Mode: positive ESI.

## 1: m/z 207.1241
Dominant (above 20% of base peak): 83.061 [C4H7N2+], 124.087 [C6H10N3+ (loss of C4H5NO)], 148.087 [C8H10N3+ (loss of C2H5NO)], 165.113 [C8H13N4+ (loss of C2H2O)], 166.097 [C8H12N3O+ (loss of C2H3N)], 207.124 [C10H15N4O+ precursor]
Intermediate (5-20%): 66.034 [C4H4N+], 84.045 [C4H6NO+], 115.964, 190.097 [C10H12N3O+ (loss of NH3)]
Minor (below 5%): 125.071 [C6H9N2O+ (loss of C4H6N2)], 137.082 [C6H9N4+ (loss of C4H6O)]
Assignment: The ion is C10H15N4O+. It comes off at 721 s.

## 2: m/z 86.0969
Dominant (above 20% of base peak): 58.066 [C3H8N+ (loss of C2H4)], 86.097 [C5H12N+ precursor]
Intermediate (5-20%): 69.054, 69.057, 69.070 [C5H9+ (loss of NH3)]
Minor (below 5%): 55.018, 57.058, 59.069, 68.050, 69.034, 70.066 [C4H8N+ (loss of CH4)], 71.061, 71.074
Assignment: The ion is C5H12N+. Class: Organonitrogen compounds. May be an in-source fragment. It comes off at 721 s.

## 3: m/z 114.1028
Dominant (above 20% of base peak): 69.070, 70.066 [C4H8N+ (loss of CH4N2)], 72.081 [C4H10N+ (loss of CH2N2)], 79.055, 84.064, 96.081, 97.076 [C5H9N2+ (loss of NH3)], 114.103 [C5H12N3+ precursor]
Intermediate (5-20%): 55.055 [C4H7+ (loss of CH5N3)], 56.050 [C3H6N+ (loss of C2H6N2)], 58.066 [C3H8N+ (loss of C2H4N2)], 60.045, 68.050 [C4H6N+ (loss of CH6N2)], 83.061 [C4H7N2+ (loss of CH5N)], 97.065
Minor (below 5%): 54.035 [C3H4N+ (loss of C2H8N2)], 55.038, 58.029, 69.045 [C3H5N2+ (loss of C2H7N)], 71.061 [C3H7N2+ (loss of C2H5N)], 72.045, 73.065, 74.048, 84.058, 86.061, 86.097, 91.001, 96.064
Assignment: The ion is C5H12N3+. It comes off at 722 s.

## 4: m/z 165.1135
Dominant (above 20% of base peak): 83.061 [C4H7N2+ (loss of C4H6N2)], 124.087 [C6H10N3+ (loss of C2H3N)], 148.087 [C8H10N3+ (loss of NH3)], 165.114 [C8H13N4+ precursor]
Intermediate (5-20%): 59.061 [C2H7N2+], 66.034 [C4H4N+ (loss of C4H9N3)], 107.061 [C6H7N2+ (loss of C2H6N2)], 122.071 [C6H8N3+ (loss of C2H5N)], 123.092 [C7H11N2+ (loss of CH2N2)]
Minor (below 5%): 83.024
Assignment: The ion is C8H13N4+. It comes off at 722 s.

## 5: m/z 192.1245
Dominant (above 20% of base peak): 58.066 [C3H8N+], 105.070, 110.071 [C5H8N3+ (loss of C4H6N2)], 124.087 [C6H10N3+ (loss of C3H4N2)], 133.065 [C7H7N3+•], 133.076 [C8H9N2+ (loss of CH5N3)], 149.082 [C7H9N4+ (loss of C2H5N)], 150.102, 151.097, 192.125 [C9H14N5+ precursor]
Intermediate (5-20%): 68.050 [C4H6N+], 82.065 [C5H8N+], 83.061 [C4H7N2+], 84.056 [C3H6N3+], 97.076 [C5H9N2+ (loss of C4H5N3)], 98.071 [C4H8N3+ (loss of C5H6N2)], 108.056 [C5H6N3+ (loss of C4H8N2)], 108.904, 109.076 [C6H9N2+ (loss of C3H5N3)], 111.079, 123.092 [C7H11N2+ (loss of C2H3N3)], 134.071 [C7H8N3+ (loss of C2H6N2)], 134.096, 147.091, 148.086 [C8H10N3+ (loss of CH4N2)], 150.066, 150.077 [C6H8N5+ (loss of C3H6)], 150.091, 151.061, 151.087, 164.118, 169.856, 175.085, 175.099 [C9H11N4+ (loss of NH3)], 189.081
Assignment: The ion is C9H14N5+. It comes off at 723 s.

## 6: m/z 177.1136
Dominant (above 20% of base peak): 177.113 [C9H13N4+ precursor]
Intermediate (5-20%): 107.061 [C6H7N2+ (loss of C3H6N2)], 118.086, 136.087 [C7H10N3+ (loss of C2H3N)], 137.094 [C7H11N3+•], 150.103 [C8H12N3+ (loss of HCN)]
Minor (below 5%): 59.061 [C2H7N2+], 68.050 [C4H6N+], 83.061 [C4H7N2+ (loss of C5H6N2)], 93.045 [C5H5N2+ (loss of C4H8N2)], 95.061 [C5H7N2+ (loss of C4H6N2)], 109.076 [C6H9N2+ (loss of C3H4N2)], 119.060 [C7H7N2+ (loss of C2H6N2)], 122.071 [C6H8N3+ (loss of C3H5N)], 123.079 [C6H9N3+•], 124.087 [C6H10N3+ (loss of C3H3N)], 134.071 [C7H8N3+ (loss of C2H5N)], 135.091 [C8H11N2+ (loss of CH2N2)], 136.050, 140.058, 148.087 [C8H10N3+ (loss of CH3N)], 149.082 [C7H9N4+ (loss of C2H4)], 149.107, 154.097, 159.092, 160.087 [C9H10N3+ (loss of NH3)]
Assignment: The ion is C9H13N4+. It comes off at 724 s.

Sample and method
Instrument: Q Exactive Plus
Study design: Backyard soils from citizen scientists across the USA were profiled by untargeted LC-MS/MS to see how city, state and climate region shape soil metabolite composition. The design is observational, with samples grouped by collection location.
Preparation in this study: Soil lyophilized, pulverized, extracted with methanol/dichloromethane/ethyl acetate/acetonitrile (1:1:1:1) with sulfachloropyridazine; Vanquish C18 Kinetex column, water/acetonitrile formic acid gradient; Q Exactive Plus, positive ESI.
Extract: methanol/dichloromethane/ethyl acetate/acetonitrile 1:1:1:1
Material: backyard soil
State: OK
Method: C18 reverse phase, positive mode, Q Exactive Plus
Setting: city: Choctaw
Project: Universtiy of Oklahoma USA soils 2019
Repository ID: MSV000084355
